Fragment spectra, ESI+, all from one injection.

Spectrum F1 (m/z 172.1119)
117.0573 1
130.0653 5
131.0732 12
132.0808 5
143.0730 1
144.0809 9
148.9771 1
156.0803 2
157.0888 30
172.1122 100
The ion is C12H14N+. Observed at 3.9 min.
Peaks:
  130.0653 = C9H8N+ loss of C3H6
  131.0732 = C9H9N+•
  132.0808 = C9H10N+ loss of C3H4
  144.0809 = C10H10N+ loss of C2H4
  156.0803 = C11H10N+ loss of CH4
  157.0888 = C11H11N+•
  172.1122 = precursor

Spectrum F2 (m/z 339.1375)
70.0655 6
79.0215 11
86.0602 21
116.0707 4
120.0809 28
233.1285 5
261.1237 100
C16H23N2O4S+ fits the precursor and fragments; [M+H]+ of C16H22N2O4S. Structure not assigned. Observed at 4.1 min.
Peaks:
  70.0655 = C4H8N+
  79.0215 = C2H7OS+
  86.0602 = C4H8NO+
  120.0809 = C8H10N+
  233.1285 = C13H17N2O2+ loss of C3H6O2S
  261.1237 = C14H17N2O3+ loss of C2H6OS

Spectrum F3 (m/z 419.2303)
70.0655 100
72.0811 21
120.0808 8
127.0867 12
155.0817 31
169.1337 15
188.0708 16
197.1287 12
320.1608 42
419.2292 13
Likely formula C21H30N4O5 ([M+H]+, ion C21H31N4O5+). Observed at 4.1 min.
Peaks:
  70.0655 = C4H8N+
  72.0811 = C4H10N+
  120.0808 = C8H10N+
  127.0867 = C6H11N2O+
  155.0817 = C7H11N2O2+
  169.1337 = C9H17N2O+
  188.0708 = C11H10NO2+
  197.1287 = C10H17N2O2+
  320.1608 = C16H22N3O4+ loss of C5H9NO
  419.2292 = precursor
Structure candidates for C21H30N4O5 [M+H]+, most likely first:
  CC(C)C(NC(=O)C1CCCN1C(=O)CN)C(=O)NC(Cc1ccccc1)C(=O)O (in silico) (16%)
  other (84%)

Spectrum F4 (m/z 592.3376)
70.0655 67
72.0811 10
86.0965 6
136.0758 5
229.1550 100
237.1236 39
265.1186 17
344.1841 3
Likely formula C29H45N5O8 ([M+H]+, ion C29H46N5O8+). Observed at 4.7 min.
Peaks:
  70.0655 = C4H8N+
  72.0811 = C4H10N+
  86.0965 = C5H12N+
  136.0758 = C8H10NO+
  229.1550 = C11H21N2O3+
  237.1236 = C12H17N2O3+
  265.1186 = C13H17N2O4+

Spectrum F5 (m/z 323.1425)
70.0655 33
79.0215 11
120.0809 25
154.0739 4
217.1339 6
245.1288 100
Formula only (level 4): C16H22N2O3S, [M+H]+. Observed at 5.1 min.
Peaks:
  70.0655 = C4H8N+
  79.0215 = C2H7OS+
  120.0809 = C8H10N+
  217.1339 = C13H17N2O+ loss of C3H6O2S
  245.1288 = C14H17N2O2+ loss of C2H6OS

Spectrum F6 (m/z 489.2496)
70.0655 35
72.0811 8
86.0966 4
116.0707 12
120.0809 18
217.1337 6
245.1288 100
The ion is C28H33N4O4+. Likely class: Carboxylic acids and derivatives. Observed at 5.1 min.
Peaks:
  70.0655 = C4H8N+
  72.0811 = C4H10N+
  116.0707 = C5H10NO2+
  120.0809 = C8H10N+
  217.1337 = C13H17N2O+
  245.1288 = C14H17N2O2+

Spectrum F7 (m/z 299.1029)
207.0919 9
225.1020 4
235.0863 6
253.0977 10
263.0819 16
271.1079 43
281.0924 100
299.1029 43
Likely formula C16H14N2O4 ([M+H]+, ion C16H15N2O4+). Observed at 5.2 min.
Peaks:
  207.0919 = C14H11N2+ loss of C2H4O4
  225.1020 = C14H13N2O+ loss of C2H2O3
  235.0863 = C15H11N2O+ loss of CH2O2 + H2O
  253.0977 = C15H13N2O2+ loss of CH2O2
  263.0819 = C16H11N2O2+ loss of 2 H2O
  271.1079 = C15H15N2O3+ loss of CO
  281.0924 = C16H13N2O3+ loss of H2O
  299.1029 = precursor
Structure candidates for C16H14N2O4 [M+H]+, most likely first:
  O=C(O)CCCc1nc(C(=O)O)cc2c1[nH]c1ccccc12 (in silico) (17%)
  other (83%)

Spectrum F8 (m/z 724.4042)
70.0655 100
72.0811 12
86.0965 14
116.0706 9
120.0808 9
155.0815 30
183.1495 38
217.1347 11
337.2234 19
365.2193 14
Likely formula C37H53N7O8 ([M+H]+, ion C37H54N7O8+). Observed at 5.5 min.
Peaks:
  70.0655 = C4H8N+
  72.0811 = C4H10N+
  86.0965 = C5H12N+
  116.0706 = C5H10NO2+
  120.0808 = C8H10N+
  155.0815 = C7H11N2O2+
  183.1495 = C10H19N2O+
  337.2234 = C17H29N4O3+
  365.2193 = C18H29N4O4+
Structure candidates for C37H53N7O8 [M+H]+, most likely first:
  CCC(C)C(NC(=O)C1CCCN1C(=O)CNC(=O)C1CCCN1C(=O)C(Cc1ccccc1)NC(=O)C1CCCN1)C(=O)N1CCCC1C(=O)O (in silico) (9%)
  CC(C)CC(NC(=O)C1CCCN1C(=O)CNC(=O)C1CCCN1C(=O)C(Cc1ccccc1)NC(=O)C1CCCN1)C(=O)N1CCCC1C(=O)O (in silico) (3%)
  other (88%)

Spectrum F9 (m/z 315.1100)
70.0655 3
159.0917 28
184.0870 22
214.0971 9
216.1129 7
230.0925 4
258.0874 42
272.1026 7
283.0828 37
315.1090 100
Likely formula C15H14N4O4 ([M+H]+, ion C15H15N4O4+). Likely class: Pteridines and derivatives. Observed at 5.5 min.
Peaks:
  70.0655 = C4H8N+
  159.0917 = C10H11N2+ loss of C5H4N2O4
  184.0870 = C11H10N3+ loss of C4H5NO4
  214.0971 = C12H12N3O+ loss of C3H3NO3
  216.1129 = C12H14N3O+ loss of C3HNO3
  230.0925 = C12H12N3O2+ loss of C3H3NO2
  258.0874 = C13H12N3O3+ loss of C2H3NO
  272.1026 = C14H14N3O3+ loss of HNCO
  283.0828 = C14H11N4O3+ loss of CH4O
  315.1090 = precursor

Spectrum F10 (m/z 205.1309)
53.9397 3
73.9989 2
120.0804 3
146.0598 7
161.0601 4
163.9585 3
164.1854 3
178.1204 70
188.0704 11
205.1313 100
The ion is C10H18N2NaO+. This ion alone may not settle the call. Observed at 5.8 min.
Peaks:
  120.0804 = C8H10N+ loss of C2H8NNaO
  178.1204 = C9H17NNaO+ loss of HCN
  205.1313 = precursor

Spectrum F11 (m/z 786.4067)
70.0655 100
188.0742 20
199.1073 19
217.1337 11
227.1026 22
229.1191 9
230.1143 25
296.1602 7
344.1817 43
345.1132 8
The ion is C38H56N7O11+. Observed at 6.9 min.
Peaks:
  70.0655 = C4H8N+
  199.1073 = C9H15N2O3+
  217.1337 = C13H17N2O+
  227.1026 = C10H15N2O4+
  296.1602 = C14H22N3O4+
  344.1817 = C15H26N3O6+

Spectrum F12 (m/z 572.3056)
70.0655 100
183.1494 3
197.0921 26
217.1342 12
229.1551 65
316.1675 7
Likely formula C29H41N5O7 ([M+H]+, ion C29H42N5O7+). Observed at 6.9 min.
Peaks:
  70.0655 = C4H8N+
  197.0921 = C9H13N2O3+
  217.1342 = C13H17N2O+
  229.1551 = C11H21N2O3+

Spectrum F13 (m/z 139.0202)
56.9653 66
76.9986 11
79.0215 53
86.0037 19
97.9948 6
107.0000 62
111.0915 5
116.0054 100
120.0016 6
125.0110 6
No confident match or formula. Observed at 7.6 min.

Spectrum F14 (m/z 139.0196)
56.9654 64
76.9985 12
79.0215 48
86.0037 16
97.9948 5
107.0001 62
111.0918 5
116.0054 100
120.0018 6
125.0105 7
Not annotated. Observed at 7.7 min.

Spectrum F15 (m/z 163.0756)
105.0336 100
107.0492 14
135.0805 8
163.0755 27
The ion is C10H11O2+. Possibly formed in the source. Observed at 7.8 min.
Peaks:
  105.0336 = C7H5O+ loss of C3H6O
  107.0492 = C7H7O+ loss of C3H4O
  135.0805 = C9H11O+ loss of CO
  163.0755 = precursor

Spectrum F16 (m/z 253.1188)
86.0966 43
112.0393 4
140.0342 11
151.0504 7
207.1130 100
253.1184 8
Likely formula C12H16N2O4 ([M+H]+, ion C12H17N2O4+). Observed at 8.4 min.
Peaks:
  86.0966 = C5H12N+ loss of C7H5NO4
  140.0342 = C6H6NO3+ loss of C6H11NO
  151.0504 = C7H7N2O2+ loss of C5H10O2
  207.1130 = C11H15N2O2+ loss of CH2O2
  253.1184 = precursor
Structure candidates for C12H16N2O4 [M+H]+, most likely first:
  CCC(C)C(NC(=O)c1ncccc1O)C(=O)O (16%)
  other (84%)

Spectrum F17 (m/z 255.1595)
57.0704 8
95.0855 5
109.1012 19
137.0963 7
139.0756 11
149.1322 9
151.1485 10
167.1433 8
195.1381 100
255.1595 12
The ion is C14H23O4+. Observed at 8.8 min.
Peaks:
  57.0704 = C4H9+ loss of C10H14O4
  95.0855 = C7H11+ loss of C7H12O4
  109.1012 = C8H13+ loss of C6H10O4
  137.0963 = C9H13O+ loss of C5H10O3
  139.0756 = C8H11O2+ loss of C6H12O2
  149.1322 = C11H17+ loss of C3H6O4
  151.1485 = C11H19+ loss of C3H4O4
  167.1433 = C11H19O+ loss of C3H4O3
  195.1381 = C12H19O2+ loss of C2H4O2
  255.1595 = precursor

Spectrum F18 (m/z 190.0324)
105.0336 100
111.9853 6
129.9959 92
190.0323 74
The ion is C10H8NOS+. Observed at 8.9 min.
Peaks:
  105.0336 = C7H5O+ loss of C3H3NS
  111.9853 = C4H2NOS+ loss of C6H6
  190.0323 = precursor

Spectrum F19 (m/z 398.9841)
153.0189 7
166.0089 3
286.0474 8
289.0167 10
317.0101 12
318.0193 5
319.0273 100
Likely formula C15H10O9S2 ([M+H]+, ion C15H11O9S2+). Observed at 9.1 min.
Peaks:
  153.0189 = C7H5O4+
  289.0167 = C14H9O5S+ loss of CH2O4S
  319.0273 = C15H11O6S+ loss of SO3
Structure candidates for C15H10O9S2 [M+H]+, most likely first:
  O=c1cc(-c2ccc(O)c(O)c2SS(=O)(=O)O)oc2cc(O)cc(O)c12 (in silico) (13%)
  other (87%)

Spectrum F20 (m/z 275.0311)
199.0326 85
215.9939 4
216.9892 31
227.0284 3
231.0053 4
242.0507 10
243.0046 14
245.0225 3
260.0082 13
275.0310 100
The ion is C13H11N2OS2+. Observed at 9.4 min.
Peaks:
  199.0326 = C11H7N2S+ loss of C2H4OS
  215.9939 = C11H6NS2+ loss of C2H5NO
  231.0053 = C11H7N2S2+ loss of C2H4O
  242.0507 = C13H10N2OS+•
  243.0046 = C12H7N2S2+ loss of CH4O
  260.0082 = C12H8N2OS2+•
  275.0310 = precursor

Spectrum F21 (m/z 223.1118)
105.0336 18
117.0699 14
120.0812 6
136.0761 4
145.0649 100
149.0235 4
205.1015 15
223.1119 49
Likely formula C16H14O ([M+H]+, ion C16H15O+). Observed at 10.6 min.
Peaks:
  105.0336 = C7H5O+ loss of C9H10
  117.0699 = C9H9+ loss of C7H6O
  145.0649 = C10H9O+ loss of C6H6
  205.1015 = C16H13+ loss of H2O
  223.1119 = precursor
Structure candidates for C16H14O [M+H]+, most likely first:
  4-phenyl-3,4-dihydro-2H-naphthalen-1-one, O=C1CCC(c2ccccc2)c2ccccc21 (9%)
  Dypnone, CC(=CC(=O)c1ccccc1)c1ccccc1 (7%)
  other (84%)

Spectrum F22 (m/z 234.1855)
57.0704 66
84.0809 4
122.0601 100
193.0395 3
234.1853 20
Likely formula C15H23NO ([M+H]+, ion C15H24NO+). Observed at 10.9 min.
Peaks:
  57.0704 = C4H9+ loss of C11H15NO
  84.0809 = C5H10N+ loss of C10H14O
  122.0601 = C7H8NO+ loss of C8H16
  234.1853 = precursor

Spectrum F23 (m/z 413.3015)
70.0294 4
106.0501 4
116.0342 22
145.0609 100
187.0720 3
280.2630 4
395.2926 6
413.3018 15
The ion is C22H41N2O5+. This ion alone may not settle the call. Observed at 11.1 min.
Peaks:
  116.0342 = C4H6NO3+
  145.0609 = C5H9N2O3+
  280.2630 = C18H34NO+ loss of C4H7NO4
  413.3018 = precursor

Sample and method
Sample origin: Bacteroides thetaiotaomicron
Acquired on: Q Exactive
Study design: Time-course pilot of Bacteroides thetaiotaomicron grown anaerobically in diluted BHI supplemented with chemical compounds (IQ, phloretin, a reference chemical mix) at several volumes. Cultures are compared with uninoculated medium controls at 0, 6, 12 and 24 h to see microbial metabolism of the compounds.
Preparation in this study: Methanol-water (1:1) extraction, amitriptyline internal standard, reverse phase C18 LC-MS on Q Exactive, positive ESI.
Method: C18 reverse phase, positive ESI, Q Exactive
Medium: diluted BHI
Setting: anaerobic
Treatment: reference chemical mix
Strain: VPI-5482
Material: culture supernatant
Dose: 50 uL
Extract: methanol-water (1:1)
Time: 12 h
Data set: Bacteroides thetaiotaomicron
